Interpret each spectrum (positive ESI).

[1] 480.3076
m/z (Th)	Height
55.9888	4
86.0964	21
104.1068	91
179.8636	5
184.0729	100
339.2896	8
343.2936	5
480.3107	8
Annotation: Fragments: 339.2896 C21H39O3+, 184.0729 C5H15NO4P+, 104.1068 C5H14NO+, 86.0964 C5H12N+. Composition C23H47NO7P+; not identified further. Class: Glycerophospholipids. Estimated probability 1.00. Eluted at 6.7 min.

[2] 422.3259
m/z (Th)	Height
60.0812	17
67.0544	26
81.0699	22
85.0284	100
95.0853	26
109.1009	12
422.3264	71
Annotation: Main product ions: 95.0853 C7H11+, 85.0284 C4H5O2+. Composition C25H44NO4+; not identified further. Class: Fatty Acyls. Estimated probability 1.00. Eluted at 6.7 min.

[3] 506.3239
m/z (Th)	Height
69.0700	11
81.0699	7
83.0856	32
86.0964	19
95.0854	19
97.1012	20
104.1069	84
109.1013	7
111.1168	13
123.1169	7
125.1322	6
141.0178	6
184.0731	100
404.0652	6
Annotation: Fragments: 184.0731 C5H15NO4P+, 104.1069 C5H14NO+, 97.1012 C7H13+, 95.0854 C7H11+, 86.0964 C5H12N+, 83.0856 C6H11+. Level 3: LPC 17:2 | C25H48NO7P | [M+H]+. Double-bond position and branching are not determined. Eluted at 6.8 min.

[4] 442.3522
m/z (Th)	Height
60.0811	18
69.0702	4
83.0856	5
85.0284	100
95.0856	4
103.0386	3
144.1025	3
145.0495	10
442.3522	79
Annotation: Main product ions: 145.0495 C6H9O4+, 95.0856 C7H11+, 85.0284 C4H5O2+, 83.0856 C6H11+, 69.0702 C5H9+, 60.0811 C3H10N+. [M+H]+ of CAR 18:1;O, C25H47NO5 (rule-based lipid annotation). Eluted at 6.8 min.

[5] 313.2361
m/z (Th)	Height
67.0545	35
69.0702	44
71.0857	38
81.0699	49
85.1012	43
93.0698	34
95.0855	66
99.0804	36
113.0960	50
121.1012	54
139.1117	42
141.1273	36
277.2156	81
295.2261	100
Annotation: Composition C18H33O4+; not identified further. Estimated probability 0.99. Eluted at 6.8 min.

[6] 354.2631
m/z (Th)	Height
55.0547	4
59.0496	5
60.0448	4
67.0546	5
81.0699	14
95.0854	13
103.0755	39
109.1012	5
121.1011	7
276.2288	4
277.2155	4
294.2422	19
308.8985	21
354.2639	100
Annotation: Fragment formulas: 294.2422 C18H32NO2+, 121.1011 C9H13+, 103.0755 C5H11O2+, 95.0854 C7H11+, 81.0699 C6H9+, 67.0546 C5H7+. Composition C20H36NO4+; not identified further. Estimated probability 0.99. Eluted at 6.8 min.

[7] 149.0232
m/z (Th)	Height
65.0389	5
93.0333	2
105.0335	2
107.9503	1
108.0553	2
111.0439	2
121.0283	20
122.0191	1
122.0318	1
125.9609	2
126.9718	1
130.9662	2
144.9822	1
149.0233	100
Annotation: Peaks explained: 121.0283 C7H5O2+, 65.0389 C5H5+. Composition C8H5O3+; not identified further. Estimated probability 0.90. Eluted at 7.0 min.

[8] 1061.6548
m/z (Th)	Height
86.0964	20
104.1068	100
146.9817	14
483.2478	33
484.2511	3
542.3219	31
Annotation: Fragment formulas: 146.9817 C2H5NaO4P+, 104.1068 C5H14NO+, 86.0964 C5H12N+. Composition C52H100N2NaO14P2+; not identified further. Class: Glycerophospholipids. Estimated probability 0.91. Eluted at 7.1 min.

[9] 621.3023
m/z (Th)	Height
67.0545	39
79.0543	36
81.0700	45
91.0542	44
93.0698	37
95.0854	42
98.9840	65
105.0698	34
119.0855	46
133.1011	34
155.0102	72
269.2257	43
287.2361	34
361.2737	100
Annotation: Fragment formulas: 361.2737 C23H37O3+, 155.0102 C3H8O5P+, 119.0855 C9H11+, 98.9840 H4O4P+. [M+H]+ of LPI 20:4, C29H49O12P. Estimated probability 0.94. Eluted at 7.1 min.

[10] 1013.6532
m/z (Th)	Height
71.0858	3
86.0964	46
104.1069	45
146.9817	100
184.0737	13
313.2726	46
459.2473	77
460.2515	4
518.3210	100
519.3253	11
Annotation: Composition C48H100N2NaO14P2+; not identified further. Class: Glycerophospholipids. Estimated probability 0.99. Eluted at 7.1 min.

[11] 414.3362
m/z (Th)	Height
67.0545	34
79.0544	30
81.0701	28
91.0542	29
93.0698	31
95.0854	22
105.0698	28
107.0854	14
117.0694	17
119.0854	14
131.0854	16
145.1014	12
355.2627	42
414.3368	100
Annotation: Fragment formulas: 355.2627 C24H35O2+, 67.0545 C5H7+. Likely formula C27H44NO2 ([M]+, ion C27H44NO2+). Estimated probability 0.90. Eluted at 7.1 min.

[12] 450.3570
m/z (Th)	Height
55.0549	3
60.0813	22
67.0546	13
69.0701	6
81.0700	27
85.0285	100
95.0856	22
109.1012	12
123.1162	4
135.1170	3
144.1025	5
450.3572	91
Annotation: Peaks explained: 95.0856 C7H11+, 85.0285 C4H5O2+, 81.0700 C6H9+, 60.0813 C3H10N+. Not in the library, but it fragments like CAR 18:2 offset by +26.0157 = +C2H2. Ion C27H48NO4+, neutral C27H47NO4. Probably C2H2 more (two carbons and a double bond); the site is not known. The formula is firmer than the structure. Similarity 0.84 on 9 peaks. Eluted at 7.2 min.

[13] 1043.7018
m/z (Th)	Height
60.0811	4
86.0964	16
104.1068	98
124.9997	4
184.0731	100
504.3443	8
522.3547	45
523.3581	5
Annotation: Peaks explained: 504.3443 C26H51NO6P+, 184.0731 C5H15NO4P+, 124.9997 C2H6O4P+, 104.1068 C5H14NO+, 86.0964 C5H12N+, 60.0811 C3H10N+. Composition C52H105N2O14P2+; not identified further. Class: Glycerophospholipids. Estimated probability 0.99. Eluted at 7.4 min.

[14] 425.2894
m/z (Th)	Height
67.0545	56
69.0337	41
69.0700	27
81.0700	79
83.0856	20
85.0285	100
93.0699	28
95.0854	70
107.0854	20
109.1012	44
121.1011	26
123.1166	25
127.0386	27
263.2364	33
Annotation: Fragment formulas: 95.0854 C7H11+, 85.0285 C4H5O2+, 81.0700 C6H9+, 67.0545 C5H7+. Composition C24H41O6+; not identified further. Estimated probability 1.00. Eluted at 7.5 min.

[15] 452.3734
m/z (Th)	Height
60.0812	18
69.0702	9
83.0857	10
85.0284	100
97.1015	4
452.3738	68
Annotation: Assigned ions: 85.0284 C4H5O2+, 83.0857 C6H11+, 60.0812 C3H10N+. Composition C27H50NO4+; not identified further. Class: Fatty Acyls. Estimated probability 1.00. Eluted at 7.5 min.

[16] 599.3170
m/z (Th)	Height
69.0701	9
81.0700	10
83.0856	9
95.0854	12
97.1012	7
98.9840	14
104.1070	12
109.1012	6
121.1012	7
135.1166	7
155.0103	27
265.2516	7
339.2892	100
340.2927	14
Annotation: Peaks explained: 339.2892 C21H39O3+, 155.0103 C3H8O5P+, 98.9840 H4O4P+. [M+H]+ of LPI 18:1, C27H51O12P. Estimated probability 0.96. Eluted at 7.5 min.

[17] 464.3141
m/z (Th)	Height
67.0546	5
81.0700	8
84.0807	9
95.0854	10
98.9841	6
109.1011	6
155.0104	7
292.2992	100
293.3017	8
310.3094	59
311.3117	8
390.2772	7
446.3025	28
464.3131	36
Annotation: Main product ions: 446.3025 C23H45NO5P+, 310.3094 C20H40NO+, 292.2992 C20H38N+, 95.0854 C7H11+. Likely formula C23H46NO6P ([M+H]+, ion C23H47NO6P+). Class: Glycerophospholipids. Estimated probability 0.98. Eluted at 7.5 min.
Possible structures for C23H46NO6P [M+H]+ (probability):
CCCCCC=CCC=CCCCCCCCCNCCOP(=O)(O)OCC(O)CO (in silico), p=13%
not listed, p=87%

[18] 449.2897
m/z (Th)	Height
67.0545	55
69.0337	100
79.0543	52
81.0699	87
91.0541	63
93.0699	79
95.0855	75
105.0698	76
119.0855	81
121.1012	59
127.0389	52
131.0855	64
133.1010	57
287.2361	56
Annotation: Assigned ions: 119.0855 C9H11+, 81.0699 C6H9+, 69.0337 C4H5O+. Composition C26H41O6+; not identified further. Class: Prenol lipids. Estimated probability 1.00. Eluted at 7.5 min.

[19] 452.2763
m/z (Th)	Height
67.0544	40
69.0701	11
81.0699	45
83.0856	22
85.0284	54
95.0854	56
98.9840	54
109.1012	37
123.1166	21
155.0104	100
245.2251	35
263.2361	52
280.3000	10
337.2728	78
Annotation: Fragment formulas: 155.0104 C3H8O5P+, 95.0854 C7H11+, 85.0284 C4H5O2+. Composition C21H43NO7P+; not identified further. Class: Glycerophospholipids. Estimated probability 0.99. Eluted at 7.7 min.

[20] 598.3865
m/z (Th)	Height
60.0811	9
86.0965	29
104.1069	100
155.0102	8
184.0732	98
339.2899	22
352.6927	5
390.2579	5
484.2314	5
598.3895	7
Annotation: Peaks explained: 184.0732 C5H15NO4P+, 104.1069 C5H14NO+. LPC 24:5, C32H56NO7P, [M+H]+; lysophosphatidylcholine by its class-specific fragments. Double-bond position and branching are not determined. Eluted at 7.7 min.

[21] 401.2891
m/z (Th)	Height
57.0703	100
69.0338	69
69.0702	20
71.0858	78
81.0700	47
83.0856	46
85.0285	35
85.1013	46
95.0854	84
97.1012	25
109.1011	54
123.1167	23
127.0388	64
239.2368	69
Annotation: Composition C22H41O6+; not identified further. Estimated probability 1.00. Eluted at 7.7 min.

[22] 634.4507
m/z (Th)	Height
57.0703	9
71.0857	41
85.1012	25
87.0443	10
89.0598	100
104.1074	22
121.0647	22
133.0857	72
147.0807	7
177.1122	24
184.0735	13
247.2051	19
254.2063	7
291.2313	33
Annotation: Fragments: 291.2313 C19H31O2+, 177.1122 C8H17O4+, 133.0857 C6H13O3+, 89.0598 C4H9O2+, 85.1012 C6H13+, 71.0857 C5H11+. Composition C33H64NO10+; not identified further. Estimated probability 1.00. Eluted at 7.7 min.

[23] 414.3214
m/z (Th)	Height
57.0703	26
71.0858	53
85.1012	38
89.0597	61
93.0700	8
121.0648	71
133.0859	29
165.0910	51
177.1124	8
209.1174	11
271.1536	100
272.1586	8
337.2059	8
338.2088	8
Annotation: Main product ions: 271.1536 C14H23O5+, 121.0648 C8H9O+. Composition C23H44NO5+; not identified further. Estimated probability 1.00. Eluted at 7.8 min.

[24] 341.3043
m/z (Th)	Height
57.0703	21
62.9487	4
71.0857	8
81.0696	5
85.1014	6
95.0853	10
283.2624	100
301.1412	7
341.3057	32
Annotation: Fragment formulas: 283.2624 C18H35O2+, 95.0853 C7H11+, 57.0703 C4H9+. Ion formula probably C21H41O3+. Estimated probability 0.89. Eluted at 7.8 min.

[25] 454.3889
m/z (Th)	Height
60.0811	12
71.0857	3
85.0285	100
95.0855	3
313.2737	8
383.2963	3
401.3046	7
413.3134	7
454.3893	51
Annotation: Peaks explained: 313.2737 C19H37O3+, 85.0285 C4H5O2+, 60.0811 C3H10N+. Composition C27H52NO4+; not identified further. Class: Fatty Acyls. Estimated probability 0.96. Eluted at 7.8 min.

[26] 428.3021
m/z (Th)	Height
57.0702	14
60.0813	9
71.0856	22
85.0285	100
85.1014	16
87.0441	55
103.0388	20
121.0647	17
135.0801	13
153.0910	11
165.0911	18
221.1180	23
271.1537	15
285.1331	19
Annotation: Peaks explained: 221.1180 C13H17O3+, 87.0441 C4H7O2+, 85.0285 C4H5O2+. [M+H]+ of CAR 16:2;O2, C23H41NO6 (rule-based lipid annotation). Only the carbons, unsaturation and extra oxygens of the chain are known. Eluted at 7.8 min.

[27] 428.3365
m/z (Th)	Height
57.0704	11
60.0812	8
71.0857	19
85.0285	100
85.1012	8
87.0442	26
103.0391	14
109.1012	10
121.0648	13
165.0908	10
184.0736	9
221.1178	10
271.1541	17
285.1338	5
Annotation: Fragments: 87.0442 C4H7O2+, 85.0285 C4H5O2+. Level 3: CAR 17:1;O | C24H45NO5 | [M+H]+. Eluted at 7.8 min.

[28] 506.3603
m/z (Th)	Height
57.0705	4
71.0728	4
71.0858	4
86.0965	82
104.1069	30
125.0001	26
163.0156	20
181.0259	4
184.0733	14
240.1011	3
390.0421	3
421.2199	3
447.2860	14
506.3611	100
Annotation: Main product ions: 163.0156 C5H8O4P+, 125.0001 C2H6O4P+, 104.1069 C5H14NO+, 86.0965 C5H12N+. Composition C26H53NO6P+; not identified further. Class: Glycerophospholipids. Estimated probability 1.00. Eluted at 7.8 min.

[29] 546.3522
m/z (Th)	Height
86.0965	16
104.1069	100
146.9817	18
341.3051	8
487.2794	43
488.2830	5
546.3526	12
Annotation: Composition C26H54NNaO7P+; not identified further. Class: Glycerophospholipids. Estimated probability 1.00. Eluted at 7.9 min.

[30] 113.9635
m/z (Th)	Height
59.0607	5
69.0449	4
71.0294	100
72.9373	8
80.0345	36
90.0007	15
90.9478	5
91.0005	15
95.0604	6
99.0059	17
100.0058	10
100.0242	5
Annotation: Unknown. Eluted at 8.0 min.

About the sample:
Organism: Homo sapiens
Mass spectrometer: Q Exactive
Dose: dilution factor 1
Material: serum (NIST SRM 1950)
Extract: 80% ethanol
Method: Kinetex 1.3 um C18
Title: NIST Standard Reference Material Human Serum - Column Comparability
